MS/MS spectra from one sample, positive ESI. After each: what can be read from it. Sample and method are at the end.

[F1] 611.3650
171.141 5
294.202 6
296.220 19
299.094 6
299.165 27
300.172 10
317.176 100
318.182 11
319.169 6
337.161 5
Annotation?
The ion is C28H60NaO8S2+. This ion alone may not settle the call. Retention time: 296 s.

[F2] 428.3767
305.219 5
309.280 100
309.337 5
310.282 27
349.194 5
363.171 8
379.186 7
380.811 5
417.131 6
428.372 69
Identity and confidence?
The ion is C25H50NO4+. Retention time: 373 s.
Peak formulas, by exact mass: 309.280: C20H37O2+; 428.372: C25H50NO4+ precursor

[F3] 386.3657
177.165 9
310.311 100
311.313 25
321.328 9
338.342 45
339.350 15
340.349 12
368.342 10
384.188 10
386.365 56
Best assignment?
The ion is C23H48NO3+. Retention time: 463 s.
Peak formulas, by exact mass: 177.165: C13H21+; 310.311: C20H40NO+ (C3H8O2 lost); 338.342: C22H44NO+ (CH4O2 lost); 386.365: C23H48NO3+ precursor

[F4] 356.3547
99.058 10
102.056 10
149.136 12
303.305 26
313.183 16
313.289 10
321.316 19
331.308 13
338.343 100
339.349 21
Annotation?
The ion is C22H46NO2+. Retention time: 435 s.
Peak formulas, by exact mass: 102.056: C4H8NO2+; 303.305: C22H39+ (2 H2O + NH3 lost); 321.316: C22H41O+ (H2O + NH3 lost); 338.343: C22H44NO+ (H2O lost)

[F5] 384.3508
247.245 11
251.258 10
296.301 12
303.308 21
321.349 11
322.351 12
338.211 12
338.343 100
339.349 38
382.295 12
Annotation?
The ion is C23H46NO3+. Retention time: 503 s.
Peak formulas, by exact mass: 338.343: C22H44NO+ (CH2O2 lost)

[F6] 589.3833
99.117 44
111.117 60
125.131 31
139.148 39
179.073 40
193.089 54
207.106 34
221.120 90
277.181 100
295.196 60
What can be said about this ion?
The ion is C28H61O8S2+. Retention time: 297 s.
Peak formulas, by exact mass: 99.117: C7H15+; 111.117: C8H15+; 125.131: C9H17+; 139.148: C10H19+; 179.073: C7H15O3S+; 193.089: C8H17O3S+; 207.106: C9H19O3S+; 221.120: C10H21O3S+

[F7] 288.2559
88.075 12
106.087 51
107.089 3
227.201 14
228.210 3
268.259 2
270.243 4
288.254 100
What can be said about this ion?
[M+H]+ of C16H33NO3: Lauryl diethanolamide, CCCCCCCCCCCC(=O)N(CCO)CCO, or an isomer much like it. Retention time: 321 s.
Candidates for C16H33NO3 [M+H]+, with the chance of each: 15% Lauryl diethanolamide, CCCCCCCCCCCC(=O)N(CCO)CCO; 85% other
Peak formulas, by exact mass: 88.075: C4H10NO+; 106.087: C4H12NO2+; 227.201: C14H27O2+ (C2H7NO lost); 270.243: C16H32NO2+ (H2O lost); 288.254: C16H34NO3+ precursor

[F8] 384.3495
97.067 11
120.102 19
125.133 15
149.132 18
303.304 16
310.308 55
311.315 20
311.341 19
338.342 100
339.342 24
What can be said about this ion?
The ion is C23H46NO3+. Retention time: 468 s.
Peak formulas, by exact mass: 120.102: C5H14NO2+; 125.133: C9H17+; 149.132: C11H17+; 303.304: C22H39+ (CH7NO3 lost); 338.342: C22H44NO+ (CH2O2 lost)

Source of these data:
Source: Homo sapiens
MS platform: maXis
Sample: extract: ethanol-water (1:1); method: C18 reverse phase, ESI positive, maXis; material: hand skin swab; clinical group: healthy
Title: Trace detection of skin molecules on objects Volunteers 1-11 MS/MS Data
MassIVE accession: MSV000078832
